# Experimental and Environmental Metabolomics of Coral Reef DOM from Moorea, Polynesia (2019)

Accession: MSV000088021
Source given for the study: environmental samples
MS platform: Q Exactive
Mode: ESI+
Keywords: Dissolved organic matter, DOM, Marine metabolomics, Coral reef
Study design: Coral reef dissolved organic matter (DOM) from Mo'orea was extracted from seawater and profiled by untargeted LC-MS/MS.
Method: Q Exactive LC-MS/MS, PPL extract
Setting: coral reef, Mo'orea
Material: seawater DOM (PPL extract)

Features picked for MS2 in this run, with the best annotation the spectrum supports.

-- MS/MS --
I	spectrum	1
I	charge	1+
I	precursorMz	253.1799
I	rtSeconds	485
79.0544/7 = C6H7+ (loss of C9H18O3)
81.0700/7 = C6H9+ (loss of C9H16O3)
91.0542/7 = C7H7+ (loss of C8H18O3)
93.0699/8 = C7H9+ (loss of C8H16O3)
95.0855/12 = C7H11+ (loss of C8H14O3)
99.0804/19 = C6H11O+ (loss of C9H14O2)
105.0699/12 = C8H9+ (loss of C7H16O3)
107.0854/7 = C8H11+ (loss of C7H14O3)
119.0855/22 = C9H11+ (loss of C6H14O3)
121.1012/7 = C9H13+ (loss of C6H12O3)
123.0804/15 = C8H11O+ (loss of C7H14O2)
133.1012/15 = C10H13+ (loss of C5H12O3)
137.0961/13 = C9H13O+ (loss of C6H12O2)
143.0855/8
147.1168/10 = C11H15+ (loss of C4H10O3)
157.1013/10 = C12H13+ (loss of C3H12O3)
159.1169/26 = C12H15+ (loss of C3H10O3)
173.1325/22 = C13H17+ (loss of C2H8O3)
175.1481/12 = C13H19+ (loss of C2H6O3)
177.1274/66 = C12H17O+ (loss of C3H8O2)
179.1429/7 = C12H19O+ (loss of C3H6O2)
193.1587/49 = C13H21O+ (loss of C2H4O2)
199.1480/13 = C15H19+ (loss of 3 H2O)
207.1378/8 = C13H19O2+ (loss of C2H6O)
217.1588/11 = C15H21O+ (loss of 2 H2O)
221.1537/100 = C14H21O2+ (loss of CH4O)
235.1691/8 = C15H23O2+ (loss of H2O)
253.1799/10 = C15H25O3+ precursor
Annotation: Ion formula C15H25O3+; adduct and structure open. Estimated probability 1.00.

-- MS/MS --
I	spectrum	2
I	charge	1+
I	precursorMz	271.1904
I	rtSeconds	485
79.0544/9 = C6H7+ (loss of C9H20O4)
81.0700/39 = C6H9+ (loss of C9H18O4)
83.0493/6 = C5H7O+ (loss of C10H20O3)
85.1013/13 = C6H13+ (loss of C9H14O4)
93.0699/9 = C7H9+ (loss of C8H18O4)
95.0855/25 = C7H11+ (loss of C8H16O4)
97.0648/8 = C6H9O+ (loss of C9H18O3)
99.0804/17 = C6H11O+ (loss of C9H16O3)
105.0699/6 = C8H9+ (loss of C7H18O4)
109.0648/11 = C7H9O+ (loss of C8H18O3)
111.0441/19 = C6H7O2+ (loss of C9H20O2)
113.0961/13 = C7H13O+ (loss of C8H14O3)
115.0754/9 = C6H11O2+ (loss of C9H16O2)
119.0855/10 = C9H11+ (loss of C6H16O4)
121.1012/7 = C9H13+ (loss of C6H14O4)
123.0805/11 = C8H11O+ (loss of C7H16O3)
129.0546/13 = C6H9O3+ (loss of C9H18O)
133.1013/8 = C10H13+ (loss of C5H14O4)
137.0961/9 = C9H13O+ (loss of C6H14O3)
141.0910/22 = C8H13O2+ (loss of C7H14O2)
155.1066/7 = C9H15O2+ (loss of C6H12O2)
161.1325/7 = C12H17+ (loss of C3H10O4)
175.1482/11 = C13H19+ (loss of C2H8O4)
177.1274/36 = C12H17O+ (loss of C3H10O3)
193.1587/46 = C13H21O+ (loss of C2H6O3)
203.1431/6 = C14H19O+ (loss of CH8O3)
221.1537/100 = C14H21O2+ (loss of CH6O2)
253.1799/10 = C15H25O3+ (loss of H2O)
Annotation: C15H27O4+; most likely C15H26O4 as [M+H]+. No structure assigned. Estimated probability 0.86.

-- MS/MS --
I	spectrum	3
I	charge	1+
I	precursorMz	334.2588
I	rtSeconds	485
75.0443/4
81.0700/10 = C6H9+
85.1012/6 = C6H13+
88.0758/6
95.0855/6 = C7H11+
99.0804/6 = C6H11O+
102.0914/14
111.0441/7 = C6H7O2+
113.0961/7 = C7H13O+
119.0856/4
120.1019/35
123.0804/6 = C8H11O+
126.0220/14
129.0546/4
132.1020/4
141.0910/17 = C8H13O2+ (loss of C9H23NO3)
175.1483/5 = C13H19+ (loss of C4H17NO5)
177.1273/10 = C12H17O+ (loss of C5H19NO4)
193.1587/18
203.1434/4
221.1537/100 = C14H21O2+ (loss of C3H15NO3)
239.1642/20 = C14H23O3+ (loss of C3H13NO2)
253.1799/44 = C15H25O3+ (loss of C2H11NO2)
257.1750/5 = C14H25O4+ (loss of C3H11NO)
271.1912/8 = C15H27O4+ (loss of C2H9NO)
289.2012/15 = C15H29O5+ (loss of C2H7N)
290.2696/4 = C16H36NO3+ (loss of CO2)
317.1750/4
Annotation: Ion formula C17H36NO5+; adduct and structure open. Estimated probability 0.97.

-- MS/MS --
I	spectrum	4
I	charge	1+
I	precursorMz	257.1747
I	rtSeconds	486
81.0700/26 = C6H9+ (loss of C8H16O4)
83.0493/25 = C5H7O+ (loss of C9H18O3)
85.1012/34 = C6H13+ (loss of C8H12O4)
95.0856/42 = C7H11+ (loss of C7H14O4)
99.0805/13 = C6H11O+ (loss of C8H14O3)
101.0597/85 = C5H9O2+ (loss of C9H16O2)
105.0699/14 = C8H9+ (loss of C6H16O4)
109.1011/14 = C8H13+ (loss of C6H12O4)
111.0441/82 = C6H7O2+ (loss of C8H18O2)
113.0961/31 = C7H13O+ (loss of C7H12O3)
119.0855/26 = C9H11+ (loss of C5H14O4)
121.1012/12 = C9H13+ (loss of C5H12O4)
123.0806/15 = C8H11O+ (loss of C6H14O3)
127.0754/25 = C7H11O2+ (loss of C7H14O2)
129.0546/47 = C6H9O3+ (loss of C8H16O)
133.1012/19 = C10H13+ (loss of C4H12O4)
137.0960/15 = C9H13O+ (loss of C5H12O3)
147.0652/18 = C6H11O4+ (loss of C8H14)
147.1169/25 = C11H15+ (loss of C3H10O4)
155.1066/32 = C9H15O2+ (loss of C5H10O2)
175.1481/24 = C13H19+ (loss of CH6O4)
177.1274/23 = C12H17O+ (loss of C2H8O3)
193.1223/20 = C12H17O2+ (loss of C2H8O2)
193.1586/53 = C13H21O+ (loss of CH2O2 + H2O)
207.1571/24
221.1537/100 = C14H21O2+ (loss of 2 H2O)
225.1679/52
239.1640/80 = C14H23O3+ (loss of H2O)
Annotation: Ion formula C14H25O4+; adduct and structure open. Estimated probability 1.00.

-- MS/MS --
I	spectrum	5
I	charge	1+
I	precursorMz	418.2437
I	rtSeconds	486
83.0492/6 = C5H7O+
101.0597/19 = C5H9O2+
107.0855/3
111.0441/46 = C6H7O2+
129.0546/52 = C6H9O3+
146.0928/3
147.0652/28 = C6H11O4+
183.1017/26 = C10H15O3+
201.1121/100 = C10H17O4+
224.1643/4
255.1597/5 = C14H23O4+ (loss of C6H13NO4)
311.1494/4
329.1597/11 = C16H25O7+ (loss of C4H11NO)
401.2182/27 = C20H33O8+ (loss of NH3)
Annotation: Ion formula C20H36NO8+; adduct and structure open. Estimated probability 1.00.

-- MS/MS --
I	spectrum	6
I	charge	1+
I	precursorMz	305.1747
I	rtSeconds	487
81.0701/11 = C6H9+
95.0856/9 = C7H11+
107.0856/12 = C8H11+ (loss of C10H14O4)
119.0856/10 = C9H11+ (loss of C9H14O4)
121.1013/11 = C9H13+ (loss of C9H12O4)
123.0806/9 = C8H11O+ (loss of C10H14O3)
133.1013/10 = C10H13+ (loss of C8H12O4)
135.0804/10 = C9H11O+ (loss of C9H14O3)
145.1012/10 = C11H13+ (loss of C7H12O4)
149.0961/10 = C10H13O+ (loss of C8H12O3)
151.0754/25 = C9H11O2+ (loss of C9H14O2)
157.1011/9 = C12H13+ (loss of C6H12O4)
159.1169/10 = C12H15+ (loss of C6H10O4)
161.0962/11 = C11H13O+ (loss of C7H12O3)
163.0753/14 = C10H11O2+ (loss of C8H14O2)
171.1168/11 = C13H15+ (loss of C5H10O4)
173.1325/9 = C13H17+ (loss of C5H8O4)
185.1329/9 = C14H17+ (loss of C4H8O4)
203.1064/10 = C13H15O2+ (loss of C5H10O2)
205.1225/12 = C13H17O2+ (loss of C5H8O2)
227.1433/11 = C16H19O+ (loss of C2H6O3)
231.1018/9 = C14H15O3+ (loss of C4H10O)
241.1589/10 = C17H21O+ (loss of CH2O2 + H2O)
245.1538/12 = C16H21O2+ (loss of C2H4O2)
259.1695/13 = C17H23O2+ (loss of CH2O2)
269.1533/13 = C18H21O2+ (loss of 2 H2O)
287.1633/30 = C18H23O3+ (loss of H2O)
305.1736/100 = C18H25O4+ precursor
Annotation: Ion formula C18H25O4+; adduct and structure open. Estimated probability 0.99.

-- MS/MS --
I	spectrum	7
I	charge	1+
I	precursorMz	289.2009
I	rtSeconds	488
79.0544/4
81.0700/11 = C6H9+
85.1012/20 = C6H13+
95.0855/11 = C7H11+ (loss of C8H18O5)
97.0648/5 = C6H9O+ (loss of C9H20O4)
99.0804/6 = C6H11O+ (loss of C9H18O4)
101.0597/7 = C5H9O2+ (loss of C10H20O3)
109.0648/5 = C7H9O+ (loss of C8H20O4)
109.1011/4 = C8H13+ (loss of C7H16O5)
111.0440/8 = C6H7O2+ (loss of C9H22O3)
113.0960/23 = C7H13O+ (loss of C8H16O4)
119.0854/5 = C9H11+ (loss of C6H18O5)
123.0803/4 = C8H11O+ (loss of C7H18O4)
125.0596/5 = C7H9O2+ (loss of C8H20O3)
129.0545/17 = C6H9O3+ (loss of C9H20O2)
137.0597/11 = C8H9O2+ (loss of C7H20O3)
137.0960/3
141.0909/9 = C8H13O2+ (loss of C7H16O3)
155.1066/5 = C9H15O2+ (loss of C6H14O3)
161.1324/6 = C12H17+ (loss of C3H12O5)
175.1481/7 = C13H19+ (loss of C2H10O5)
177.1273/9 = C12H17O+ (loss of C3H12O4)
179.1429/8 = C12H19O+ (loss of C3H10O4)
193.1586/33 = C13H21O+ (loss of C2H8O4)
203.1430/6 = C14H19O+ (loss of CH10O4)
221.1535/100 = C14H21O2+ (loss of CH8O3)
239.1640/9 = C14H23O3+ (loss of CH6O2)
253.1797/16 = C15H25O3+ (loss of 2 H2O)
Annotation: C15H29O5+; most likely C15H28O5 as [M+H]+. No structure assigned. Estimated probability 1.00.

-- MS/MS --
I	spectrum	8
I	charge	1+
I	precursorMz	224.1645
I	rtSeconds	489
136.0756/2
150.0913/4 = C9H12NO+ (loss of C4H10O)
152.1071/4 = C9H14NO+ (loss of C4H8O)
163.0992/3
164.1070/24 = C10H14NO+ (loss of C3H8O)
178.1225/5 = C11H16NO+ (loss of C2H6O)
206.1540/71 = C13H20NO+ (loss of H2O)
224.1646/100 = C13H22NO2+ precursor
Annotation: C13H22NO2+; most likely C13H21NO2 as [M+H]+. No structure assigned. Estimated probability 0.86.

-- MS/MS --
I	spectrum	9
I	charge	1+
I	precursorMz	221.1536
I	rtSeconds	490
79.0544/6 = C6H7+ (loss of C8H14O2)
81.0701/7 = C6H9+ (loss of C8H12O2)
91.0542/6 = C7H7+ (loss of C7H14O2)
93.0699/8 = C7H9+ (loss of C7H12O2)
95.0855/10 = C7H11+ (loss of C7H10O2)
105.0699/11 = C8H9+ (loss of C6H12O2)
107.0855/7 = C8H11+ (loss of C6H10O2)
109.1012/6 = C8H13+ (loss of C6H8O2)
119.0855/16 = C9H11+ (loss of C5H10O2)
123.0440/8 = C7H7O2+ (loss of C7H14)
123.0804/12 = C8H11O+ (loss of C6H10O)
125.0597/9 = C7H9O2+ (loss of C7H12)
133.1012/12 = C10H13+ (loss of C4H8O2)
137.0597/6 = C8H9O2+ (loss of C6H12)
137.0960/7 = C9H13O+ (loss of C5H8O)
147.0805/7 = C10H11O+ (loss of C4H10O)
147.1168/7 = C11H15+ (loss of C3H6O2)
151.0754/8 = C9H11O2+ (loss of C5H10)
161.0961/8 = C11H13O+ (loss of C3H8O)
161.1325/15 = C12H17+ (loss of C2H4O2)
165.0910/6 = C10H13O2+ (loss of C4H8)
175.1120/7 = C12H15O+ (loss of C2H6O)
175.1481/12 = C13H19+ (loss of CH2O2)
177.1274/23 = C12H17O+ (loss of C2H4O)
185.1325/6 = C14H17+ (loss of 2 H2O)
193.1587/100 = C13H21O+ (loss of CO)
203.1431/11 = C14H19O+ (loss of H2O)
221.1537/70 = C14H21O2+ precursor
Annotation: Ion formula C14H21O2+; adduct and structure open. Estimated probability 1.00. Possibly an in-source product of 4.

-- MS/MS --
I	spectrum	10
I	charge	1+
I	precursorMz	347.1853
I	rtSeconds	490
81.0700/14 = C6H9+
95.0491/12 = C6H7O+
95.0855/16 = C7H11+
105.0700/12 = C8H9+
107.0855/18 = C8H11+
109.0648/11 = C7H9O+
119.0857/13 = C9H11+
121.1011/12 = C9H13+
131.0856/11 = C10H11+
133.1011/14 = C10H13+
135.0805/15 = C9H11O+
145.1013/13 = C11H13+
147.0805/11 = C10H11O+
147.1171/12 = C11H15+
157.1011/12 = C12H13+ (loss of C8H14O5)
159.0803/12 = C11H11O+ (loss of C9H16O4)
159.1172/11 = C12H15+ (loss of C8H12O5)
171.1165/11 = C13H15+ (loss of C7H12O5)
183.0632/13
193.0860/14 = C11H13O3+ (loss of C9H14O2)
205.1221/17 = C13H17O2+ (loss of C7H10O3)
269.1536/11 = C18H21O2+ (loss of C2H6O3)
283.1691/17 = C19H23O2+ (loss of CH2O2 + H2O)
291.1229/36 = C16H19O5+ (loss of C4H8)
301.1801/17 = C19H25O3+ (loss of CH2O2)
311.1866/28
329.1747/27 = C20H25O4+ (loss of H2O)
347.1855/100 = C20H27O5+ precursor
Annotation: Ion formula C20H27O5+; adduct and structure open. Estimated probability 1.00.

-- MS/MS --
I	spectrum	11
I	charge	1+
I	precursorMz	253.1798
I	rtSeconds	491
81.0701/8 = C6H9+ (loss of C9H16O3)
85.1013/9 = C6H13+ (loss of C9H12O3)
93.0699/8 = C7H9+ (loss of C8H16O3)
95.0855/12 = C7H11+ (loss of C8H14O3)
99.0804/9 = C6H11O+ (loss of C9H14O2)
105.0699/11 = C8H9+ (loss of C7H16O3)
107.0855/8 = C8H11+ (loss of C7H14O3)
109.1012/8 = C8H13+ (loss of C7H12O3)
113.0960/9 = C7H13O+ (loss of C8H12O2)
119.0855/16 = C9H11+ (loss of C6H14O3)
123.0804/11 = C8H11O+ (loss of C7H14O2)
125.0597/10 = C7H9O2+ (loss of C8H16O)
133.1012/13 = C10H13+ (loss of C5H12O3)
137.0961/8 = C9H13O+ (loss of C6H12O2)
147.1168/11 = C11H15+ (loss of C4H10O3)
151.0754/9 = C9H11O2+ (loss of C6H14O)
157.1012/9 = C12H13+ (loss of C3H12O3)
159.1169/19 = C12H15+ (loss of C3H10O3)
173.1325/15 = C13H17+ (loss of C2H8O3)
175.1480/10 = C13H19+ (loss of C2H6O3)
177.1274/25 = C12H17O+ (loss of C3H8O2)
179.1429/17 = C12H19O+ (loss of C3H6O2)
193.1587/28 = C13H21O+ (loss of C2H4O2)
199.1479/8 = C15H19+ (loss of 3 H2O)
217.1588/9 = C15H21O+ (loss of 2 H2O)
221.1537/100 = C14H21O2+ (loss of CH4O)
235.1691/8 = C15H23O2+ (loss of H2O)
253.1799/11 = C15H25O3+ precursor
Annotation: Ion formula C15H25O3+; adduct and structure open. Estimated probability 1.00. Co-elutes with 7, which gives this ion as a fragment: possibly formed in the source.

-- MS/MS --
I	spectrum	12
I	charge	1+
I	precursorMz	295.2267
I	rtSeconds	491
79.0544/12 = C6H7+
81.0700/21 = C6H9+
83.0856/6 = C6H11+
91.0542/8 = C7H7+
93.0699/21 = C7H9+
95.0492/12 = C6H7O+
95.0855/19 = C7H11+
97.1012/7 = C7H13+ (loss of C11H18O3)
99.0805/17 = C6H11O+ (loss of C12H20O2)
105.0699/9 = C8H9+ (loss of C10H22O3)
107.0855/14 = C8H11+ (loss of C10H20O3)
109.1012/15 = C8H13+ (loss of C10H18O3)
119.0855/10 = C9H11+ (loss of C9H20O3)
121.1012/16 = C9H13+ (loss of C9H18O3)
133.1012/11 = C10H13+ (loss of C8H18O3)
135.1168/10 = C10H15+ (loss of C8H16O3)
137.0962/10 = C9H13O+ (loss of C9H18O2)
139.1117/6 = C9H15O+ (loss of C9H16O2)
145.1013/6 = C11H13+ (loss of C7H18O3)
147.1168/7 = C11H15+ (loss of C7H16O3)
151.1118/27 = C10H15O+ (loss of C8H16O2)
161.1325/9 = C12H17+ (loss of C6H14O3)
163.1117/7 = C11H15O+ (loss of C7H16O2)
165.1274/8 = C11H17O+ (loss of C7H14O2)
179.1430/7 = C12H19O+ (loss of C6H12O2)
221.1534/8 = C14H21O2+ (loss of C4H10O)
277.2163/81 = C18H29O2+ (loss of H2O)
295.2268/100 = C18H31O3+ precursor
Annotation: Ion formula C18H31O3+; adduct and structure open. Estimated probability 1.00.

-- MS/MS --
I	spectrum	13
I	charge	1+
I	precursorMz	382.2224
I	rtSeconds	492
81.0691/5 = C6H9+
83.0846/5 = C6H11+
95.0855/4 = C7H11+
125.0598/6 = C7H9O2+
133.1014/4 = C10H13+
139.0754/7 = C8H11O2+
147.1168/8 = C11H15+
159.1169/4 = C12H15+
161.1324/5 = C12H17+
193.1223/4 = C12H17O2+ (loss of C8H15NO4)
195.1369/7
217.1224/7 = C14H17O2+ (loss of C6H15NO4)
245.1171/5
255.1744/7 = C18H23O+ (loss of C2H9NO5)
259.1698/5 = C17H23O2+ (loss of C3H9NO4)
269.1527/4 = C18H21O2+ (loss of C2H11NO4)
273.1849/17 = C18H25O2+ (loss of C2H7NO4)
283.1696/9 = C19H23O2+ (loss of CH9NO4)
287.1636/6 = C18H23O3+ (loss of C2H9NO3)
291.1952/16 = C18H27O3+ (loss of C2H5NO3)
301.1798/26 = C19H25O3+ (loss of CH7NO3)
319.1899/20 = C19H27O4+ (loss of CH5NO2)
329.1749/11 = C20H25O4+ (loss of 2 H2O + NH3)
347.1508/4
347.1856/100 = C20H27O5+ (loss of H2O + NH3)
365.1591/4
365.1965/53 = C20H29O6+ (loss of NH3)
382.2243/4 = C20H32NO6+ precursor
Annotation: C20H32NO6+; most likely C20H28O6 as [M+NH4]+. No structure assigned. Estimated probability 0.99.

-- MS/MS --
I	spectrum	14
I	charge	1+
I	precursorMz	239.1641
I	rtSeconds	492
81.0700/25 = C6H9+ (loss of C8H14O3)
93.0700/20 = C7H9+ (loss of C7H14O3)
95.0856/37 = C7H11+ (loss of C7H12O3)
97.0649/30 = C6H9O+ (loss of C8H14O2)
105.0700/18 = C8H9+ (loss of C6H14O3)
107.0856/22 = C8H11+ (loss of C6H12O3)
109.0648/18 = C7H9O+ (loss of C7H14O2)
109.1012/25 = C8H13+ (loss of C6H10O3)
111.0441/16 = C6H7O2+ (loss of C8H16O)
113.0596/18 = C6H9O2+ (loss of C8H14O)
119.0857/32 = C9H11+ (loss of C5H12O3)
121.1012/17 = C9H13+ (loss of C5H10O3)
123.0440/32 = C7H7O2+ (loss of C7H16O)
123.0804/22 = C8H11O+ (loss of C6H12O2)
125.0598/16 = C7H9O2+ (loss of C7H14O)
133.1012/31 = C10H13+ (loss of C4H10O3)
137.0960/19 = C9H13O+ (loss of C5H10O2)
147.1167/20 = C11H15+ (loss of C3H8O3)
161.0961/16 = C11H13O+ (loss of C3H10O2)
161.1325/25 = C12H17+ (loss of C2H6O3)
175.1484/19 = C13H19+ (loss of CH2O2 + H2O)
179.1068/42 = C11H15O2+ (loss of C3H8O)
179.1430/19 = C12H19O+ (loss of C2H4O2)
193.1414/19
193.1587/87 = C13H21O+ (loss of CH2O2)
203.1433/16 = C14H19O+ (loss of 2 H2O)
221.1538/100 = C14H21O2+ (loss of H2O)
239.1643/70 = C14H23O3+ precursor
Annotation: C14H23O3+; most likely C14H22O3 as [M+H]+. No structure assigned. Estimated probability 0.87.

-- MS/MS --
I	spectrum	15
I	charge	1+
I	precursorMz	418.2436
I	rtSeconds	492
83.0493/6 = C5H7O+
101.0598/21 = C5H9O2+
111.0441/49 = C6H7O2+
129.0547/56 = C6H9O3+
147.0653/30 = C6H11O4+
183.1018/26 = C10H15O3+
201.1122/100 = C10H17O4+
255.1590/5 = C14H23O4+ (loss of C6H13NO4)
311.1497/3
329.1597/11 = C16H25O7+ (loss of C4H11NO)
401.2185/26
Annotation: Ion formula C20H36NO8+; adduct and structure open. Estimated probability 1.00.

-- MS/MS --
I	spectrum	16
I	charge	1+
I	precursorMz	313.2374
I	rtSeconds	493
79.0544/15 = C6H7+
81.0701/29 = C6H9+
83.0856/11 = C6H11+
85.1013/22
93.0699/25 = C7H9+
95.0855/33 = C7H11+
97.1012/13 = C7H13+
99.0804/18 = C6H11O+
105.0699/14 = C8H9+
107.0855/22 = C8H11+
109.1012/14 = C8H13+
113.0961/23 = C7H13O+
119.0855/17 = C9H11+ (loss of C9H22O4)
121.1012/44 = C9H13+ (loss of C9H20O4)
133.1013/14 = C10H13+ (loss of C8H20O4)
135.1168/12 = C10H15+ (loss of C8H18O4)
139.1118/27 = C9H15O+ (loss of C9H18O3)
141.1274/24
147.1169/24 = C11H15+ (loss of C7H18O4)
149.0963/15 = C10H13O+ (loss of C8H20O3)
151.1119/16 = C10H15O+ (loss of C8H18O3)
163.1118/11 = C11H15O+ (loss of C7H18O3)
165.1274/19 = C11H17O+ (loss of C7H16O3)
203.1277/13
218.1261/15
236.1364/20
277.2162/69 = C18H29O2+ (loss of 2 H2O)
295.2267/100 = C18H31O3+ (loss of H2O)
Annotation: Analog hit: FA 18:2;O | [M+H]+ | delta +15.9949 | +O. Formula C18H32O4, [M+H]+. The scaffold is a hypothesis.

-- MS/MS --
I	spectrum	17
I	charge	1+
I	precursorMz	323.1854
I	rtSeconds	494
81.0701/6 = C6H9+
95.0856/7 = C7H11+
105.0700/9 = C8H9+
107.0855/7 = C8H11+
119.0856/8 = C9H11+
123.0805/6 = C8H11O+
131.0855/6 = C10H11+ (loss of C8H16O5)
133.1012/7 = C10H13+ (loss of C8H14O5)
143.0856/7 = C11H11+ (loss of C7H16O5)
145.1013/10 = C11H13+ (loss of C7H14O5)
157.1012/8 = C12H13+ (loss of C6H14O5)
159.1168/6 = C12H15+ (loss of C6H12O5)
161.0962/6 = C11H13O+ (loss of C7H14O4)
169.1012/7 = C13H13+ (loss of C5H14O5)
185.1324/6 = C14H17+ (loss of C4H10O5)
189.0910/7 = C12H13O2+ (loss of C6H14O3)
199.1482/7 = C15H19+ (loss of C3H8O5)
209.1325/8 = C16H17+ (loss of C2H10O5)
211.1483/5 = C16H19+ (loss of C2H8O5)
227.1431/12 = C16H19O+ (loss of C2H8O4)
231.1380/8 = C15H19O2+ (loss of C3H8O3)
245.1538/50 = C16H21O2+ (loss of C2H6O3)
255.1381/29 = C17H19O2+ (loss of CH8O3)
259.1695/5 = C17H23O2+ (loss of CH2O2 + H2O)
273.1487/100 = C17H21O3+ (loss of CH6O2)
287.1642/6 = C18H23O3+ (loss of 2 H2O)
305.1749/13 = C18H25O4+ (loss of H2O)
323.1843/10 = C18H27O5+ precursor
Annotation: C18H27O5+; most likely C18H26O5 as [M+H]+. No structure assigned. Estimated probability 0.90.

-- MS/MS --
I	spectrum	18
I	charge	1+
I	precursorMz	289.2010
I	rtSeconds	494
81.0701/14 = C6H9+
85.1013/15 = C6H13+
95.0856/13 = C7H11+ (loss of C8H18O5)
97.0649/5 = C6H9O+ (loss of C9H20O4)
99.0805/7 = C6H11O+ (loss of C9H18O4)
101.0598/6 = C5H9O2+ (loss of C10H20O3)
109.0649/7 = C7H9O+ (loss of C8H20O4)
109.1012/6 = C8H13+ (loss of C7H16O5)
111.0442/8 = C6H7O2+ (loss of C9H22O3)
113.0961/20 = C7H13O+ (loss of C8H16O4)
119.0856/8 = C9H11+ (loss of C6H18O5)
123.0805/6 = C8H11O+ (loss of C7H18O4)
129.0547/14 = C6H9O3+ (loss of C9H20O2)
133.1012/6 = C10H13+ (loss of C5H16O5)
137.0599/9 = C8H9O2+ (loss of C7H20O3)
137.0961/5 = C9H13O+ (loss of C6H16O4)
141.0910/10 = C8H13O2+ (loss of C7H16O3)
161.1327/7 = C12H17+ (loss of C3H12O5)
175.1482/8 = C13H19+ (loss of C2H10O5)
177.1274/12 = C12H17O+ (loss of C3H12O4)
179.1432/7 = C12H19O+ (loss of C3H10O4)
193.1588/31 = C13H21O+ (loss of C2H8O4)
203.1434/7 = C14H19O+ (loss of CH10O4)
221.1538/100 = C14H21O2+ (loss of CH8O3)
239.1644/9 = C14H23O3+ (loss of CH6O2)
243.1744/7
253.1803/14 = C15H25O3+ (loss of 2 H2O)
271.1697/9
Annotation: C15H29O5+; most likely C15H28O5 as [M+H]+. No structure assigned. Estimated probability 0.99.

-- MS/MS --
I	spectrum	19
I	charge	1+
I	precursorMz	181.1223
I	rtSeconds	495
79.0545/5 = C6H7+ (loss of C5H10O2)
81.0701/6 = C6H9+ (loss of C5H8O2)
83.0493/13 = C5H7O+ (loss of C6H10O)
85.0650/3
91.0543/4
93.0699/17 = C7H9+ (loss of C4H8O2)
95.0491/3
95.0856/14 = C7H11+ (loss of C4H6O2)
97.0648/6 = C6H9O+ (loss of C5H8O)
105.0700/5 = C8H9+ (loss of C3H8O2)
107.0856/27 = C8H11+ (loss of C3H6O2)
109.0649/5 = C7H9O+ (loss of C4H8O)
109.1012/3
111.0441/100 = C6H7O2+ (loss of C5H10)
111.0805/6 = C7H11O+ (loss of C4H6O)
117.0699/3
121.0648/8 = C8H9O+ (loss of C3H8O)
121.1012/11 = C9H13+ (loss of C2H4O2)
123.0806/5 = C8H11O+ (loss of C3H6O)
125.0598/41 = C7H9O2+ (loss of C4H8)
135.0805/21 = C9H11O+ (loss of C2H6O)
135.1168/23 = C10H15+ (loss of CH2O2)
139.0755/4
145.1012/23 = C11H13+ (loss of 2 H2O)
153.1275/5 = C10H17O+ (loss of CO)
163.1118/31 = C11H15O+ (loss of H2O)
181.1222/43 = C11H17O2+ precursor
Annotation: Ion formula C11H17O2+; adduct and structure open. Estimated probability 1.00.

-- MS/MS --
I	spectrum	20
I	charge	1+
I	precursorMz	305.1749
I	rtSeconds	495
81.0701/28 = C6H9+
93.0699/23 = C7H9+
95.0855/33 = C7H11+
105.0699/25 = C8H9+
107.0857/29 = C8H11+ (loss of C10H14O4)
109.0649/35 = C7H9O+ (loss of C11H16O3)
119.0855/34 = C9H11+ (loss of C9H14O4)
123.0803/24 = C8H11O+ (loss of C10H14O3)
133.1012/27 = C10H13+ (loss of C8H12O4)
145.1012/27 = C11H13+ (loss of C7H12O4)
157.1012/26 = C12H13+ (loss of C6H12O4)
159.1171/34 = C12H15+ (loss of C6H10O4)
161.0963/23 = C11H13O+ (loss of C7H12O3)
171.1169/30 = C13H15+ (loss of C5H10O4)
173.1324/22 = C13H17+ (loss of C5H8O4)
185.1324/25 = C14H17+ (loss of C4H8O4)
199.1483/22 = C15H19+ (loss of C3H6O4)
203.1068/25 = C13H15O2+ (loss of C5H10O2)
227.1434/33 = C16H19O+ (loss of C2H6O3)
241.1591/25 = C17H21O+ (loss of CH2O2 + H2O)
245.1539/48 = C16H21O2+ (loss of C2H4O2)
255.1386/25 = C17H19O2+ (loss of CH6O2)
259.1691/35 = C17H23O2+ (loss of CH2O2)
269.1540/28 = C18H21O2+ (loss of 2 H2O)
273.1491/59 = C17H21O3+ (loss of CH4O)
287.1646/65 = C18H23O3+ (loss of H2O)
287.2006/27
305.1750/100 = C18H25O4+ precursor
Annotation: Ion formula C18H25O4+; adduct and structure open. Estimated probability 1.00.
